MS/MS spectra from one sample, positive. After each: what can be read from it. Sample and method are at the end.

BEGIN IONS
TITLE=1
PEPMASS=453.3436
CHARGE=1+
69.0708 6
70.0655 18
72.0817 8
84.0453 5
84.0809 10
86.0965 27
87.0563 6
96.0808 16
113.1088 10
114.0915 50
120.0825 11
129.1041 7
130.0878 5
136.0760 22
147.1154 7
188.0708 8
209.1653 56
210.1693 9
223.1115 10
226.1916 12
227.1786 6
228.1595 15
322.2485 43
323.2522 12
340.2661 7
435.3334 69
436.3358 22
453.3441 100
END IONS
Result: Composition C24H45N4O4+; not identified further. Likely class: Lactams. RT 2.4 min.
Peaks:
- 69.0708 = C5H9+
- 70.0655 = C4H8N+
- 72.0817 = C4H10N+
- 84.0453 = C4H6NO+
- 84.0809 = C5H10N+
- 86.0965 = C5H12N+
- 87.0563 = C3H7N2O+
- 96.0808 = C6H10N+
- 114.0915 = C6H12NO+
- 136.0760 = C8H10NO+
- 188.0708 = C11H10NO2+
- 209.1653 = C12H21N2O+
- 223.1115 = C16H15O+
- 226.1916 = C12H24N3O+
- 227.1786 = C17H23+
- 228.1595 = C12H22NO3+
- 322.2485 = C18H32N3O2+ (C6H13NO2 lost)
- 435.3334 = C24H43N4O3+ (H2O lost)
- 453.3441 = precursor

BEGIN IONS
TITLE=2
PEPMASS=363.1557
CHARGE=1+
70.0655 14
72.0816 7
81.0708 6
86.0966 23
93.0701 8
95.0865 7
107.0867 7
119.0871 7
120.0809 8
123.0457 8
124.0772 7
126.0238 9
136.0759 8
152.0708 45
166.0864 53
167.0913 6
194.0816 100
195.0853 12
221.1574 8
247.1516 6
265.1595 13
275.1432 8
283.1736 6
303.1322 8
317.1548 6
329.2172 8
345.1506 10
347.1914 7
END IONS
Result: Ion C18H23N2O6+, likely [M+H]+ of C18H22N2O6; structure open. RT 2.5 min.
Peaks:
- 70.0655 = C4H8N+
- 72.0816 = C4H10N+
- 81.0708 = C6H9+
- 86.0966 = C5H12N+
- 93.0701 = C7H9+
- 95.0865 = C7H11+
- 120.0809 = C8H10N+
- 136.0759 = C8H10NO+
- 152.0708 = C8H10NO2+
- 166.0864 = C9H12NO2+ (C9H11NO4 lost)
- 194.0816 = C10H12NO3+ (C8H11NO3 lost)

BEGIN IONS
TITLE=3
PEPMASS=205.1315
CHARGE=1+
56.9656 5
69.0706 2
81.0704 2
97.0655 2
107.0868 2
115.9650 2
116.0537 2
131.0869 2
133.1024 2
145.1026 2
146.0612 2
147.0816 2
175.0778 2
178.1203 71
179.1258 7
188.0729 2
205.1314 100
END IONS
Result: Composition C10H18N2NaO+; not identified further. RT 3.0 min.
Peaks:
- 178.1203 = C9H17NNaO+ (HCN lost)
- 205.1314 = precursor

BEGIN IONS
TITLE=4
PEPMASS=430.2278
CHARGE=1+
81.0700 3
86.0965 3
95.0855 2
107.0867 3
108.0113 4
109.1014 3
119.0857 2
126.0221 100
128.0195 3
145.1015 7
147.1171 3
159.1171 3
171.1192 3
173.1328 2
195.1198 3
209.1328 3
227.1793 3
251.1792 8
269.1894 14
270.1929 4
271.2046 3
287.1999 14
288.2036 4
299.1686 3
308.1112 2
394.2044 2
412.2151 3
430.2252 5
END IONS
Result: Level 3: related to the [M+H-H2O]+ ion of taurohyocholic acid, CC(CCC(=O)NCCS(=O)(=O)O)C1CCC2C3C(O)C(O)C4CC(O)CCC4(C)C3CCC12C, with -C5H8 (-68.0626 Da). That gives C21H36NO6S+. The link is tentative. RT 3.2 min.
Peaks:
- 81.0700 = C6H9+
- 95.0855 = C7H11+
- 108.0113 = C2H6NO2S+
- 109.1014 = C8H13+
- 119.0857 = C9H11+
- 126.0221 = C2H8NO3S+
- 145.1015 = C11H13+
- 147.1171 = C11H15+
- 159.1171 = C12H15+
- 173.1328 = C13H17+
- 251.1792 = C19H23+ (C2H13NO6S lost)
- 269.1894 = C19H25O+ (C2H11NO5S lost)
- 287.1999 = C19H27O2+ (C2H9NO4S lost)
- 394.2044 = C21H32NO4S+ (2 H2O lost)
- 412.2151 = C21H34NO5S+ (H2O lost)
- 430.2252 = precursor

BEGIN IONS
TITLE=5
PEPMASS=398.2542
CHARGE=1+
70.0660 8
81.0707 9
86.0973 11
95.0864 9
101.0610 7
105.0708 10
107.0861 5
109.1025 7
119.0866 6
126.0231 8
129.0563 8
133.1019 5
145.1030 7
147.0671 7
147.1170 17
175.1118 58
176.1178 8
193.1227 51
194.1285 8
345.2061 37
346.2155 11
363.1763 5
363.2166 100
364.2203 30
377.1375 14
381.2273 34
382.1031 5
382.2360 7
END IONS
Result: Best ion formula, uncertain: C21H36NO6+. RT 3.2 min.
Peaks:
- 81.0707 = C6H9+
- 95.0864 = C7H11+
- 105.0708 = C8H9+
- 107.0861 = C8H11+
- 119.0866 = C9H11+
- 133.1019 = C10H13+
- 147.1170 = C11H15+
- 175.1118 = C12H15O+
- 193.1227 = C12H17O2+
- 345.2061 = C21H29O4+ (2 H2O + NH3 lost)
- 346.2155 = C21H30O4+•
- 363.2166 = C21H31O5+ (H2O + NH3 lost)
- 381.2273 = C21H33O6+ (NH3 lost)

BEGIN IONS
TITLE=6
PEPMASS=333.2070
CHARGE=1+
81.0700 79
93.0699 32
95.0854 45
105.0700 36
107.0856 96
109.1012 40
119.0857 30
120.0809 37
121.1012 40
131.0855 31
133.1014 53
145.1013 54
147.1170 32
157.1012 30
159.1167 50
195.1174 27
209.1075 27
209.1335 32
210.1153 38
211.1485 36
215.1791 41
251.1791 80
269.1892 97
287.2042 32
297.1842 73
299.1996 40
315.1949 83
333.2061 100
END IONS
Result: [M+H]+ of C20H28O4. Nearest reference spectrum 9-hydroxy-7-(2-hydroxypropan-2-yl)-1,4a-dimethyl-2,3,4,9,10,10a-hexahydrophenanthrene-1-carboxylic acid, CC(C)(O)c1ccc2c(c1)C(O)CC1C(C)(C(=O)O)CCCC21C; the fit is partial, so an isomer is as likely. Belongs to Lipids and lipid-like molecules / Prenol lipids. RT 3.2 min.
Peaks:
- 81.0700 = C6H9+
- 93.0699 = C7H9+
- 95.0854 = C7H11+
- 105.0700 = C8H9+
- 107.0856 = C8H11+
- 109.1012 = C8H13+
- 119.0857 = C9H11+
- 121.1012 = C9H13+
- 131.0855 = C10H11+
- 133.1014 = C10H13+
- 145.1013 = C11H13+ (C9H16O4 lost)
- 147.1170 = C11H15+ (C9H14O4 lost)
- 157.1012 = C12H13+ (C8H16O4 lost)
- 159.1167 = C12H15+ (C8H14O4 lost)
- 211.1485 = C16H19+ (C4H10O4 lost)
- 251.1791 = C19H23+ (CH6O4 lost)
- 269.1892 = C19H25O+ (CH2O2 + H2O lost)
- 297.1842 = C20H25O2+ (2 H2O lost)
- 333.2061 = precursor

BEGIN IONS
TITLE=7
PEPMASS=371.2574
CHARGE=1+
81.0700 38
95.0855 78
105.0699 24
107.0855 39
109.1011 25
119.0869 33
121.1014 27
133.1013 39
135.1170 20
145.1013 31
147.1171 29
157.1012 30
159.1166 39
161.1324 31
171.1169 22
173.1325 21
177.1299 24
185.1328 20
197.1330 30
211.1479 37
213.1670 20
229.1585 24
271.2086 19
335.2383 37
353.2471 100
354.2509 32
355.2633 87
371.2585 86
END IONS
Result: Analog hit: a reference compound | CC(CCC(=O)O)C1CCC2C3C(O)CC4CC(=O)CCC4(C)C3CCC12C | [M+H-H2O]+ | delta -2.0157 | -H2. Ion formula C24H35O3+. Treat the relationship as a lead only. RT 3.6 min.
Peaks:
- 95.0855 = C7H11+
- 105.0699 = C8H9+
- 107.0855 = C8H11+
- 109.1011 = C8H13+
- 121.1014 = C9H13+
- 133.1013 = C10H13+
- 135.1170 = C10H15+
- 145.1013 = C11H13+
- 147.1171 = C11H15+
- 157.1012 = C12H13+
- 159.1166 = C12H15+
- 161.1324 = C12H17+
- 171.1169 = C13H15+
- 173.1325 = C13H17+ (C11H18O3 lost)
- 185.1328 = C14H17+ (C10H18O3 lost)
- 197.1330 = C15H17+ (C9H18O3 lost)
- 211.1479 = C16H19+ (C8H16O3 lost)
- 229.1585 = C16H21O+ (C8H14O2 lost)
- 335.2383 = C24H31O+ (2 H2O lost)
- 353.2471 = C24H33O2+ (H2O lost)
- 371.2585 = precursor

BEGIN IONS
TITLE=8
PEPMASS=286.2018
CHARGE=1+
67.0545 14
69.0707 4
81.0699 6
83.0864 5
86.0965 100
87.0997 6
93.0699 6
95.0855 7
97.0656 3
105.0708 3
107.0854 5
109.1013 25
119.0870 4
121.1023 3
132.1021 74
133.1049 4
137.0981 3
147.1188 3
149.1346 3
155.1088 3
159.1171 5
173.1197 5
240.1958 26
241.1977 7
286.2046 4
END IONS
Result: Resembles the [M+H]+ spectrum of Leu-C9:0 (CCCCCCCCC(=O)NC(CC(C)C)C(=O)O, m/z 272.2220); the precursor differs by +O -H2. Likely C15H27NO4, observed as [M+H]+. Likely change: CH2 oxidized to a carbonyl. The formula is firmer than the structure. RT 3.7 min.
Peaks:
- 81.0699 = C6H9+
- 83.0864 = C6H11+
- 86.0965 = C5H12N+
- 93.0699 = C7H9+ (C8H19NO4 lost)
- 95.0855 = C7H11+ (C8H17NO4 lost)
- 97.0656 = C6H9O+ (C9H19NO3 lost)
- 105.0708 = C8H9+ (C7H19NO4 lost)
- 107.0854 = C8H11+ (C7H17NO4 lost)
- 109.1013 = C8H13+ (C7H15NO4 lost)
- 132.1021 = C6H14NO2+ (C9H14O2 lost)
- 240.1958 = C14H26NO2+ (CH2O2 lost)
- 286.2046 = precursor

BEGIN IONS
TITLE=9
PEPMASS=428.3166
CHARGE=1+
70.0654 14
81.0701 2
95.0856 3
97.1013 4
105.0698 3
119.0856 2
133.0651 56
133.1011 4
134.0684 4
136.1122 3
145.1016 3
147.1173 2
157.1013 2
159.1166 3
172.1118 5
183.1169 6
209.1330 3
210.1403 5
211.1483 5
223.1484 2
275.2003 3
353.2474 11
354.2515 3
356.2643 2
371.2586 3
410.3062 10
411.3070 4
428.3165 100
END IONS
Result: Precursor ion composition C27H42NO3+; no structure assigned. RT 4.1 min.
Peaks:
- 70.0654 = C4H8N+
- 81.0701 = C6H9+
- 95.0856 = C7H11+
- 97.1013 = C7H13+
- 105.0698 = C8H9+
- 133.0651 = C9H9O+
- 133.1011 = C10H13+
- 136.1122 = C9H14N+
- 145.1016 = C11H13+
- 157.1013 = C12H13+
- 159.1166 = C12H15+
- 172.1118 = C12H14N+
- 183.1169 = C14H15+
- 209.1330 = C16H17+
- 211.1483 = C16H19+
- 275.2003 = C18H27O2+ (C9H15NO lost)
- 353.2474 = C24H33O2+ (C3H9NO lost)
- 371.2586 = C24H35O3+ (C3H7N lost)
- 410.3062 = C27H40NO2+ (H2O lost)
- 428.3165 = precursor

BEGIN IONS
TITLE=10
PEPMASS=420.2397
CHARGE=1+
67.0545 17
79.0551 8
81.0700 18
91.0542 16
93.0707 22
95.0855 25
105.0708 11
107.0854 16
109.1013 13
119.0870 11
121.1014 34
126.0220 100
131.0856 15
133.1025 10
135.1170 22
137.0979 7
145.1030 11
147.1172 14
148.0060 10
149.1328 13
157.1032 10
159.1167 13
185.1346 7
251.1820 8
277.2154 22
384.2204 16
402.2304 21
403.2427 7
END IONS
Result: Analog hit: FA 18:3 amide of taurine | [M+H]+ | delta +34.0055 | +H2O2. Ion C20H38NO6S+, neutral C20H37NO6S. Treat the relationship as a lead only. RT 4.5 min.
Peaks:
- 79.0551 = C6H7+
- 81.0700 = C6H9+
- 91.0542 = C7H7+
- 93.0707 = C7H9+
- 95.0855 = C7H11+
- 105.0708 = C8H9+
- 107.0854 = C8H11+
- 109.1013 = C8H13+
- 121.1014 = C9H13+
- 126.0220 = C2H8NO3S+
- 131.0856 = C10H11+
- 135.1170 = C10H15+
- 147.1172 = C11H15+
- 149.1328 = C11H17+
- 159.1167 = C12H15+
- 277.2154 = C18H29O2+ (C2H9NO4S lost)

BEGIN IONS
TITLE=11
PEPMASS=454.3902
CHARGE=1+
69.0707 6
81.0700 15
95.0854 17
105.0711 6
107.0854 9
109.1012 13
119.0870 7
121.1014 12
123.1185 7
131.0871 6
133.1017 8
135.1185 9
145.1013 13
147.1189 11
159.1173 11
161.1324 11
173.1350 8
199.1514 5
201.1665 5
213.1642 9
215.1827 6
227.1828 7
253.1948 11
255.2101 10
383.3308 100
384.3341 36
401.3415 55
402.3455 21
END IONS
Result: 5beta-cholestane-3alpha,7alpha,12alpha,26-tetrol, CC(CO)CCCC(C)C1CCC2C3C(O)CC4CC(O)CCC4(C)C3CC(O)C12C or a close isomer (C27H48O4, [M+NH4]+). Likely class: Steroids and steroid derivatives. RT 5.1 min.
Chance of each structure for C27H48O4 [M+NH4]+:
- 5beta-cholestane-3alpha,7alpha,12alpha,26-tetrol, CC(CO)CCCC(C)C1CCC2C3C(O)CC4CC(O)CCC4(C)C3CC(O)C12C (0.42)
- 5beta-Cholestane-3alpha,7alpha,12alpha,23-tetrol, CC(C)CC(O)CC(C)C1CCC2C3C(O)CC4CC(O)CCC4(C)C3CC(O)C12C (0.05)
- Cholestane-3,7,12,25-tetrol, CC(CCCC(C)(C)O)C1CCC2C3C(O)CC4CC(O)CCC4(C)C3CC(O)C12C (0.04)
- 5alpha-Cholestane-3alpha,7alpha,16alpha,26-tetrol, CC(CO)CCCC(C)C1C(O)CC2C3C(O)CC4CC(O)CCC4(C)C3CCC21C (0.04)
- 5beta-cholestane-3alpha,7alpha,12alpha,24-tetrol, CC(C)C(O)CCC(C)C1CCC2C3C(O)CC4CC(O)CCC4(C)C3CC(O)C12C (0.03)
- other (0.42)
Peaks:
- 69.0707 = C5H9+
- 81.0700 = C6H9+
- 95.0854 = C7H11+
- 107.0854 = C8H11+
- 109.1012 = C8H13+
- 121.1014 = C9H13+
- 133.1017 = C10H13+
- 145.1013 = C11H13+
- 159.1173 = C12H15+
- 161.1324 = C12H17+
- 213.1642 = C16H21+
- 383.3308 = C27H43O+ (H9NO3 lost)
- 401.3415 = C27H45O2+ (2 H2O + NH3 lost)

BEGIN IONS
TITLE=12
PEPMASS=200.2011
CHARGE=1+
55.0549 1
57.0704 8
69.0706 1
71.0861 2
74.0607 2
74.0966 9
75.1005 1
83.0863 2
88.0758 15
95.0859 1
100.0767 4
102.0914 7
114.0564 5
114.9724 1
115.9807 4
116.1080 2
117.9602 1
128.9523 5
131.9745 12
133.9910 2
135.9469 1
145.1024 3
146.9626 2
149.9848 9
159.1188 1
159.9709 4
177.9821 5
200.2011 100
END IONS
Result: Ion C12H26NO+, likely [M+H]+ of C12H25NO; structure open. RT 5.1 min.
Peaks:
- 55.0549 = C4H7+ (C8H19NO lost)
- 57.0704 = C4H9+ (C8H17NO lost)
- 69.0706 = C5H9+ (C7H17NO lost)
- 71.0861 = C5H11+ (C7H15NO lost)
- 74.0607 = C3H8NO+ (C9H18 lost)
- 74.0966 = C4H12N+ (C8H14O lost)
- 83.0863 = C6H11+ (C6H15NO lost)
- 88.0758 = C4H10NO+ (C8H16 lost)
- 95.0859 = C7H11+ (C5H15NO lost)
- 100.0767 = C5H10NO+ (C7H16 lost)
- 102.0914 = C5H12NO+ (C7H14 lost)
- 116.1080 = C6H14NO+ (C6H12 lost)
- 200.2011 = precursor

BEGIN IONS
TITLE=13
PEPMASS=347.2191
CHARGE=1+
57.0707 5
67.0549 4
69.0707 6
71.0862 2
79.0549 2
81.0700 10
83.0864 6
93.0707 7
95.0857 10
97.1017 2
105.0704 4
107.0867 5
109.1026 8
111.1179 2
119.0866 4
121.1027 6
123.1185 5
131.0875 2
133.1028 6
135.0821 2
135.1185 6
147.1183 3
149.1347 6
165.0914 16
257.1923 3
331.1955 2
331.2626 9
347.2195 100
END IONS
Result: Composition C19H32NaO4+; not identified further. Another ion of the same compound would help confirm this. RT 5.2 min.
Peaks:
- 57.0707 = C4H9+
- 67.0549 = C5H7+
- 69.0707 = C5H9+
- 71.0862 = C5H11+
- 79.0549 = C6H7+
- 81.0700 = C6H9+
- 83.0864 = C6H11+
- 93.0707 = C7H9+
- 95.0857 = C7H11+
- 97.1017 = C7H13+
- 105.0704 = C8H9+
- 111.1179 = C8H15+
- 119.0866 = C9H11+
- 165.0914 = C10H13O2+ (C9H19NaO2 lost)
- 347.2195 = precursor

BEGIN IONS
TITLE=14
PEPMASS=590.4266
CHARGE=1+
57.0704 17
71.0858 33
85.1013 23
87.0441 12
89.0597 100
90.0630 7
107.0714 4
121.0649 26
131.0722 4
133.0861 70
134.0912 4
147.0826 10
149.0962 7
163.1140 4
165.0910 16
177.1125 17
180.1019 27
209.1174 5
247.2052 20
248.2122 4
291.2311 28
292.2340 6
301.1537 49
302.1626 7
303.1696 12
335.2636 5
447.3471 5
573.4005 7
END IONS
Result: Composition C31H60NO9+; not identified further. Likely class: Phenol ethers. RT 5.4 min.
Peaks:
- 57.0704 = C4H9+
- 71.0858 = C5H11+
- 85.1013 = C6H13+
- 87.0441 = C4H7O2+
- 121.0649 = C8H9O+
- 149.0962 = C10H13O+
- 165.0910 = C10H13O2+
- 180.1019 = C10H14NO2+
- 209.1174 = C12H17O3+
- 247.2052 = C17H27O+
- 291.2311 = C19H31O2+
- 301.1537 = C14H23NO6+•
- 447.3471 = C28H47O4+ (C3H13NO5 lost)
- 573.4005 = C31H57O9+ (NH3 lost)

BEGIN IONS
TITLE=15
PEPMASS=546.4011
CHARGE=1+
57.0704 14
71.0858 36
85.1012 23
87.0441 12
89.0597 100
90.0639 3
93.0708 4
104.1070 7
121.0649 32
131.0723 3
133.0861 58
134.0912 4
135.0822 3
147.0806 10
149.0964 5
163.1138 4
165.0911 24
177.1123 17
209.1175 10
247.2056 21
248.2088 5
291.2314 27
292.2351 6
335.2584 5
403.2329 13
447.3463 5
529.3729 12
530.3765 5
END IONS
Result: Composition C29H56NO8+; not identified further. Likely class: Benzene and substituted derivatives. RT 5.5 min.
Peaks:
- 57.0704 = C4H9+
- 71.0858 = C5H11+
- 85.1012 = C6H13+
- 87.0441 = C4H7O2+
- 121.0649 = C8H9O+
- 147.0806 = C10H11O+
- 149.0964 = C10H13O+
- 165.0911 = C10H13O2+
- 209.1175 = C12H17O3+
- 247.2056 = C17H27O+
- 291.2314 = C19H31O2+
- 403.2329 = C20H35O8+ (C9H21N lost)
- 447.3463 = C28H47O4+ (CH9NO4 lost)
- 529.3729 = C29H53O8+ (NH3 lost)

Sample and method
Organism or sample type: Mus musculus
MS platform: Q-Exactive
Preparation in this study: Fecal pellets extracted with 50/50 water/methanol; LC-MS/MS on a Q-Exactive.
Run details: setting: On counter; cage: 11; latitude and longitude as deposited: 32.84 N, 117.26 W; medium: high-fat diet; time: collection 2; treatment: room air control; dose: 4 weeks; genotype: LDLR knockout; material: feces; extract: 50/50 water/methanol
Data set: Mouse Fecal Metabolites
Tags: Mouse, Fecal, Feces
